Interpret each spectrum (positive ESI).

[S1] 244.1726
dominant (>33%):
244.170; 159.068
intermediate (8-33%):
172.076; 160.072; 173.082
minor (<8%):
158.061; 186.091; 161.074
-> HHQ, CCCCCCCc1cc(=O)c2ccccc2[nH]1; C16H21NO, [M+H]+. No standard was run. Confidence 1.00. RT 26.3 min.
Assigned peaks: 158.061: C10H8NO+ from *Cc1cc(=O)c2ccccc2[nH]1 | 172.076: C11H10NO+ from *CCc1cc(=O)c2ccccc2[nH]1 | 186.091: C12H12NO+ from *CCCc1cc(=O)c2ccccc2[nH]1 | 244.170: C16H22NO+ (precursor)
Chance of each structure for C16H21NO [M+H]+: 100% HHQ, CCCCCCCc1cc(=O)c2ccccc2[nH]1 | 0% other

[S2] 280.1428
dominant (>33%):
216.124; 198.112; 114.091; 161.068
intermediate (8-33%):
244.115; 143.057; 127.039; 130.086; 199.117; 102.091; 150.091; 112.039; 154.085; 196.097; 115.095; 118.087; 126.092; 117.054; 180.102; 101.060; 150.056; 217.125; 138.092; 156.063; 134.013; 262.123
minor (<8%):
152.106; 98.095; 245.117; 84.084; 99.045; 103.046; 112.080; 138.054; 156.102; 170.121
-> C11H22NO7+; most likely C11H21NO7 as [M+H]+. No structure assigned. Confidence 0.95. RT 5.4 min.
Assigned peaks: 98.095: C6H12N+ | 99.045: C5H7O2+ | 101.060: C5H9O2+ | 102.091: C5H12NO+ | 112.039: C5H6NO2+ | 114.091: C6H12NO+ | 117.054: C5H9O3+ | 118.087: C5H12NO2+ | 126.092: C7H12NO+ | 127.039: C6H7O3+ | 130.086: C6H12NO2+ | 138.054: C7H8NO2+ | 138.092: C8H12NO+ | 150.056: C8H8NO2+ | 150.091: C9H12NO+ | 152.106: C9H14NO+ | 156.102: C8H14NO2+ | 180.102: C10H14NO2+ | 196.097: C10H14NO3+ (loss of CH8O4) | 198.112: C10H16NO3+ (loss of CH6O4) | 216.124: C10H18NO4+ (loss of CH2O2 + H2O)
Chance of each structure for C11H21NO7 [M+H]+: 22% CC(C)C(NCC(=O)C(O)C(O)C(O)CO)C(=O)O | 20% N-(1-Deoxy-1-fructosyl)valine, CC(C)C(NCC1(O)OC(CO)C(O)C1O)C(=O)O | 19% N-(1-deoxy-fructopyranos-1-yl)-valine betaine, CC(C)C(NCC1(O)OCC(O)C(O)C1O)C(=O)O | 8% CC(C)C(NC(C=O)C(O)C(O)C(O)CO)C(=O)O | 31% other

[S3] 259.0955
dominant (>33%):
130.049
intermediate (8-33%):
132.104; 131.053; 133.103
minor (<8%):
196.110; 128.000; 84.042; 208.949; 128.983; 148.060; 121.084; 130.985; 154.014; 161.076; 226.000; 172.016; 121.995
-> Composition C10H15N2O6+; not identified further. Confidence 0.95. RT 6.3 min.
Assigned peaks: 128.983: C4HO5+ | 130.049: C5H8NO3+ | 148.060: C5H10NO4+ | 154.014: C6H4NO4+

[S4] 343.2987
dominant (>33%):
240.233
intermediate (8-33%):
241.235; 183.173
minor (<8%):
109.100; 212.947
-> Composition C19H39N2O3+; not identified further. Confidence 1.00. RT 25.3 min.
Assigned peaks: 109.100: C8H13+ | 183.173: C12H23O+ | 240.233: C15H30NO+

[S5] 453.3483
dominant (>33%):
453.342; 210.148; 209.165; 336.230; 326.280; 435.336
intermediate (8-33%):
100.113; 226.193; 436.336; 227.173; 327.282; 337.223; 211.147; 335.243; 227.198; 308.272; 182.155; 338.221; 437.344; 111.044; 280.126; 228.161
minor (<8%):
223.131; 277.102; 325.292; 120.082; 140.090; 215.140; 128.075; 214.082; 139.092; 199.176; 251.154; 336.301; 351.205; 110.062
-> Composition C24H45N4O4+; not identified further. Confidence 0.99. RT 18.3 min.
Assigned peaks: 100.113: C6H14N+ | 111.044: C6H7O2+ | 120.082: C8H10N+ | 182.155: C11H20NO+ | 209.165: C12H21N2O+ | 210.148: C12H20NO2+ | 211.147: C16H19+ | 214.082: C8H12N3O4+ | 215.140: C10H19N2O3+ | 226.193: C12H24N3O+ | 227.173: C12H23N2O2+ | 228.161: C12H22NO3+ | 308.272: C18H34N3O+ | 326.280: C18H36N3O2+ | 335.243: C18H31N4O2+ | 336.230: C18H30N3O3+ | 336.301: C20H38N3O+ | 337.223: C17H29N4O3+ | 435.336: C24H43N4O3+ (loss of H2O) | 453.342: C24H45N4O4+ (precursor)

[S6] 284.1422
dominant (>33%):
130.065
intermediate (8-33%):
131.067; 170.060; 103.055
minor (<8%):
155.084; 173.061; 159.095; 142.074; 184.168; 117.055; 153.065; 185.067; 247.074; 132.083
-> [M+H]+ of C16H17N3O2: cyclo(L-Trp-L-Pro), O=C1NC(Cc2c[nH]c3ccccc23)C(=O)N2CCCC12, or an isomer much like it. Likely class: Carboxylic acids and derivatives. Confidence 0.95. RT 20.4 min.
Assigned peaks: 103.055: C8H7+ | 130.065: C9H8N+ | 153.065: C7H9N2O2+ | 170.060: C11H8NO+ | 173.061: C11H9O2+
Chance of each structure for C16H17N3O2 [M+H]+: 95% cyclo(L-Trp-L-Pro), O=C1NC(Cc2c[nH]c3ccccc23)C(=O)N2CCCC12 | 5% other

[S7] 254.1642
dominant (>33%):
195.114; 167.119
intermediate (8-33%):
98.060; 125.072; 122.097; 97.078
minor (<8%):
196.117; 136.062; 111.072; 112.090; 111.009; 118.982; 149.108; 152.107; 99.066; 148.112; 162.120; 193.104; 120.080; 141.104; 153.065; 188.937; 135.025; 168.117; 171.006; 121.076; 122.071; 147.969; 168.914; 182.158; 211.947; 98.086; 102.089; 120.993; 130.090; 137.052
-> C11H20N5O2+; most likely C11H19N5O2 as [M+H]+. No structure assigned. Confidence 0.92. RT 13.8 min.
Assigned peaks: 98.060: C5H8NO+ | 120.080: C8H10N+ | 121.076: C7H9N2+ | 122.071: C6H8N3+ | 122.097: C8H12N+ | 125.072: C6H9N2O+ | 136.062: C5H6N5+ | 149.108: C9H13N2+ | 152.107: C9H14NO+ | 153.065: C7H9N2O2+ | 167.119: C9H15N2O+ (loss of C2H5N3O) | 195.114: C10H15N2O2+ (loss of CH5N3)
Chance of each structure for C11H19N5O2 [M+H]+: 53% Verpacamide A, NC(N)=NCCCC1NC(=O)C2CCCN2C1=O | 47% other

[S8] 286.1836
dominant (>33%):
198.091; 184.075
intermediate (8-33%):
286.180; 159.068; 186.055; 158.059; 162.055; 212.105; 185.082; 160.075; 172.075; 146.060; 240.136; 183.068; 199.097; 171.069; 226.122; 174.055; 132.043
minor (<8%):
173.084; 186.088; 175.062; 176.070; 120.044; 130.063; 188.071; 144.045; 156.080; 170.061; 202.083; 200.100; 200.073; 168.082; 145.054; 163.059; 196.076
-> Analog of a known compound (CCCCCCC=CCc1c(C)c(O)c2ccccc2[n+]1[O-]); mass difference -14.0157, -CH2. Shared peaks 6, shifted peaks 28. So [M+H]+ of C18H23NO2. Likely change: one CH2 fewer (demethylated form or lower homolog). The link is tentative. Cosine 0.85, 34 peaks. RT 28.5 min.
Assigned peaks: 144.045: C9H6NO+ | 146.060: C9H8NO+ | 158.059: C10H8NO+ | 160.075: C10H10NO+ | 162.055: C9H8NO2+ | 170.061: C11H8NO+ | 172.075: C11H10NO+ | 174.055: C10H8NO2+ | 176.070: C10H10NO2+ | 184.075: C12H10NO+ | 186.055: C11H8NO2+ | 188.071: C11H10NO2+ (loss of C7H14) | 198.091: C13H12NO+ (loss of C5H12O) | 212.105: C14H14NO+ (loss of C4H10O) | 226.122: C15H16NO+ (loss of C3H8O) | 240.136: C16H18NO+ (loss of C2H6O) | 286.180: C18H24NO2+ (precursor)

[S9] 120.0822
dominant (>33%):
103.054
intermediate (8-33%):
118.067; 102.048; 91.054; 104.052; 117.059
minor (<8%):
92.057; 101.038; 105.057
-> Composition C8H10N+; not identified further. Confidence 1.00. RT 14.2 min.
Assigned peaks: 91.054: C7H7+ (loss of CH3N) | 103.054: C8H7+ (loss of NH3)

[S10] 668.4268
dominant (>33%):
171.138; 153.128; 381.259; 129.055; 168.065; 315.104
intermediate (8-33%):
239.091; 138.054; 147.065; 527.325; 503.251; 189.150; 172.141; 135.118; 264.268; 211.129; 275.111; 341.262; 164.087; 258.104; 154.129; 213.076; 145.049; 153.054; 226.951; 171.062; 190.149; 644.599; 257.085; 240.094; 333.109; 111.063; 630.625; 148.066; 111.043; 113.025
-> Composition C32H62NO13+; not identified further. Confidence 0.92. RT 34.1 min.
Assigned peaks: 111.043: C6H7O2+ | 113.025: C5H5O3+ | 129.055: C6H9O3+ | 135.118: C10H15+ | 145.049: C6H9O4+ | 147.065: C6H11O4+ | 153.054: C8H9O3+ | 153.128: C10H17O+ | 168.065: C8H10NO3+ | 171.138: C10H19O2+ | 189.150: C10H21O3+ | 213.076: C10H13O5+ | 239.091: C12H15O5+ | 257.085: C8H17O9+ | 264.268: C18H34N+ | 275.111: C12H19O7+ | 315.104: C21H15O3+ | 333.109: C21H17O4+

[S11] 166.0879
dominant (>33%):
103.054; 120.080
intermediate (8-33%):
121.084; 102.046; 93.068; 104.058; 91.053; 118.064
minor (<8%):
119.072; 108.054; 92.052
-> C9H12NO2+; most likely C9H11NO2 as [M+H]+. No structure assigned. Confidence 0.98. RT 13.8 min.
Assigned peaks: 91.053: C7H7+ (loss of C2H5NO2) | 103.054: C8H7+ (loss of CH5NO2) | 118.064: C8H8N+ (loss of CH4O2) | 120.080: C8H10N+ (loss of CH2O2)
Chance of each structure for C9H11NO2 [M+H]+: 33% Phenylalanine, NC(Cc1ccccc1)C(=O)O | 67% other

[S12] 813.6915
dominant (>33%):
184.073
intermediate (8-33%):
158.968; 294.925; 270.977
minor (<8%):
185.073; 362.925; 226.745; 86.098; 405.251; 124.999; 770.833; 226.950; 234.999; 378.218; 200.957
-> Lipid: SM 42:2;O2 (C47H93N2O6P, [M+H]+). RT 34.6 min.
Assigned peaks: 86.098: C5H12N+ | 184.073: C5H15NO4P+ | 378.218: C21H33NO3P+

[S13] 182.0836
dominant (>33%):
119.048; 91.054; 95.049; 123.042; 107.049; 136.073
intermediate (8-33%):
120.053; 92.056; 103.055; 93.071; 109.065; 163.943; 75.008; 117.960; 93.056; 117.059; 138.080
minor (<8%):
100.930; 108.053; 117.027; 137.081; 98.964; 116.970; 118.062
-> Composition C9H12NO3+; not identified further. Likely class: Carboxylic acids and derivatives. Confidence 1.00. RT 8.6 min.
Assigned peaks: 75.008: C2H3O3+ | 91.054: C7H7+ (loss of C2H5NO3) | 93.071: C7H9+ (loss of C2H3NO3) | 95.049: C6H7O+ (loss of C3H5NO2) | 103.055: C8H7+ (loss of CH5NO3) | 107.049: C7H7O+ (loss of C2H5NO2) | 109.065: C7H9O+ (loss of C2H3NO2) | 119.048: C8H7O+ (loss of CH5NO2)

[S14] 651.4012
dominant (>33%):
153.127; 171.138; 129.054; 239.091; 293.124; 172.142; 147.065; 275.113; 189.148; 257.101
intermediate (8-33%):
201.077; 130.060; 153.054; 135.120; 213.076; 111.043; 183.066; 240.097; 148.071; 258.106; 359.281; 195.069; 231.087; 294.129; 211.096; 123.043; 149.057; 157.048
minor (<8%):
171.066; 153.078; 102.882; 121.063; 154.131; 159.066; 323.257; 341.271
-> C32H59O13+; most likely C32H58O13 as [M+H]+. No structure assigned. Confidence 0.98. RT 34.1 min.
Assigned peaks: 111.043: C6H7O2+ | 123.043: C7H7O2+ | 129.054: C6H9O3+ | 147.065: C6H11O4+ | 153.054: C8H9O3+ | 153.127: C10H17O+ | 159.066: C7H11O4+ | 171.066: C8H11O4+ | 171.138: C10H19O2+ | 183.066: C9H11O4+ | 189.148: C10H21O3+ | 201.077: C9H13O5+ | 211.096: C11H15O4+ | 213.076: C10H13O5+ | 231.087: C10H15O6+ | 239.091: C12H15O5+ | 257.101: C12H17O6+ | 275.113: C12H19O7+ | 293.124: C12H21O8+ | 323.257: C20H35O3+ | 341.271: C20H37O4+ | 359.281: C20H39O5+
Chance of each structure for C32H58O13 [M+H]+: 49% Rha-Rha-C10-C10, CCCCCCCC(CC(=O)O)OC(=O)CC(CCCCCCC)OC1OC(C)C(O)C(O)C1OC1OC(C)C(O)C(O)C1O | 8% CCCCCCCC(CC(=O)O)OC(=O)CC(CCCCCCC)OC1OC(C)C(O)C(OC2OC(C)C(O)C(O)C2O)C1O | 43% other

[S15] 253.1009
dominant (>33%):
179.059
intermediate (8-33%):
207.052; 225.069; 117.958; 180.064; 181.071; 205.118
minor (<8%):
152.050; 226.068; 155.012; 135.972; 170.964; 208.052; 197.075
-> C15H13N2O2+; most likely C15H12N2O2 as [M+H]+. No structure assigned. Confidence 0.92. RT 29.3 min.
Assigned peaks: 152.050: C11H6N+ | 179.059: C12H7N2+ (loss of C3H6O2)
Chance of each structure for C15H12N2O2 [M+H]+: 19% ethyl phenazine-1-carboxylate, CCOC(=O)c1cccc2nc3ccccc3nc12 (in silico) | 81% other

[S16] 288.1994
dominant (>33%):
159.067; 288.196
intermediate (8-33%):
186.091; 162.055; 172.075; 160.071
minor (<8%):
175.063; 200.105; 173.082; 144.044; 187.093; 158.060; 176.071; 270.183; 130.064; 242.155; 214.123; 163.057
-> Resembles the [M+H]+ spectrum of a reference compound (CCCCCCCCCc1c(C)c(O)c2ccccc2[n+]1[O-], m/z 302.2115); the precursor differs by -CH2. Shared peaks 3, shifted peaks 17. That gives C18H25NO2 ([M+H]+). Reads as one CH2 fewer (demethylated form or lower homolog). The formula is firmer than the structure. RT 29.9 min.
Assigned peaks: 130.064: C9H8N+ | 144.044: C9H6NO+ | 158.060: C10H8NO+ | 162.055: C9H8NO2+ | 172.075: C11H10NO+ | 176.071: C10H10NO2+ | 186.091: C12H12NO+ | 200.105: C13H14NO+ (loss of C5H12O) | 214.123: C14H16NO+ (loss of C4H10O) | 242.155: C16H20NO+ (loss of C2H6O) | 288.196: C18H26NO2+ (precursor)

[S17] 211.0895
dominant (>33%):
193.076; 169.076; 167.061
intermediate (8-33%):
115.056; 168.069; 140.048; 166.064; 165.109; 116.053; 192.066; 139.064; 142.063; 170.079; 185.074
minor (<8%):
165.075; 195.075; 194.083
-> 1-acetyl beta carboline, CC(=O)c1nccc2c1[nH]c1ccccc12; C13H10N2O, [M+H]+. No standard was run. Confidence 0.92. RT 28.1 min.
Assigned peaks: 115.056: C9H7+ (loss of C4H4N2O) | 140.048: C10H6N+ (loss of C3H5NO) | 166.064: C12H8N+ (loss of CH3NO) | 167.061: C11H7N2+ (loss of C2H4O) | 169.076: C11H9N2+ (loss of C2H2O) | 193.076: C13H9N2+ (loss of H2O)
Chance of each structure for C13H10N2O [M+H]+: 92% 1-acetyl beta carboline, CC(=O)c1nccc2c1[nH]c1ccccc12 | 8% other

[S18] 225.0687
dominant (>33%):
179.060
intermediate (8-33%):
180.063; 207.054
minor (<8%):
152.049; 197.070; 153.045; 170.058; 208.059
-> phenazine-1-carboxylic acid, O=C(O)c1cccc2nc3ccccc3nc12; C13H8N2O2, [M+H]+. No standard was run. Confidence 0.97. RT 26.2 min.
Assigned peaks: 152.049: C11H6N+ (loss of C2H3NO2) | 179.060: C12H7N2+ (loss of CH2O2) | 197.070: C12H9N2O+ (loss of CO) | 207.054: C13H7N2O+ (loss of H2O)
Chance of each structure for C13H8N2O2 [M+H]+: 97% phenazine-1-carboxylic acid, O=C(O)c1cccc2nc3ccccc3nc12 | 3% other

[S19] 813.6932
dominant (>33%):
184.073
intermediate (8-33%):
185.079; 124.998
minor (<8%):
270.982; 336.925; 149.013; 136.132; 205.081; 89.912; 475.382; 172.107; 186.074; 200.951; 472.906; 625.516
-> SM 42:2;O2, C47H93N2O6P, [M+H]+; sphingomyelin by its class-specific fragments. RT 33.2 min.
Assigned peaks: 124.998: C4HN2O3+ | 184.073: C5H15NO4P+

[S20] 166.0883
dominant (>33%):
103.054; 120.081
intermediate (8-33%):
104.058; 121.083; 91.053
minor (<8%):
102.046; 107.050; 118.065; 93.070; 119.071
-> C9H12NO2+; most likely C9H11NO2 as [M+H]+. No structure assigned. Confidence 0.98. RT 14.4 min.
Assigned peaks: 91.053: C7H7+ (loss of C2H5NO2) | 93.070: C7H9+ (loss of C2H3NO2) | 103.054: C8H7+ (loss of CH5NO2) | 107.050: C7H7O+ (loss of C2H5NO) | 118.065: C8H8N+ (loss of CH4O2) | 120.081: C8H10N+ (loss of CH2O2)
Chance of each structure for C9H11NO2 [M+H]+: 33% Phenylalanine, NC(Cc1ccccc1)C(=O)O | 67% other

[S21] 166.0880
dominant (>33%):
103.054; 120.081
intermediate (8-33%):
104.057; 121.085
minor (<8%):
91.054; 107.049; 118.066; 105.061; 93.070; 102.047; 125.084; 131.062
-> Tentative: Phenylalanine (C9H11NO2, [M+H]+), NC(Cc1ccccc1)C(=O)O, or a close isomer. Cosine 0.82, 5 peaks. RT 4.3 min.
Assigned peaks: 91.054: C7H7+ (loss of C2H5NO2) | 93.070: C7H9+ (loss of C2H3NO2) | 103.054: C8H7+ (loss of CH5NO2) | 107.049: C7H7O+ (loss of C2H5NO) | 118.066: C8H8N+ (loss of CH4O2) | 120.081: C8H10N+ (loss of CH2O2)

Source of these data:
Source: Pseudomonas aeruginosa
Instrument: maXis
Preparation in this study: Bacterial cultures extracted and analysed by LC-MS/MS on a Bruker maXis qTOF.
Study design: Pseudomonas aeruginosa PAO1 and a phzF2 transposon mutant were profiled by LC-MS/MS to see how the insertion changes specialized metabolite production. Mutant cultures were also supplemented with individual compounds (e.g. phenazines, quorum sensing signals) to test rescue, and the design relates to interkingdom interactions.
Genotype: phzF2 transposon insertion mutant
Treatment: pyocyanin
Strain: PAO1 phzF2 transposon mutant
Data set: Paeruginosa PAO1 - PhzF2 metabolomics
MassIVE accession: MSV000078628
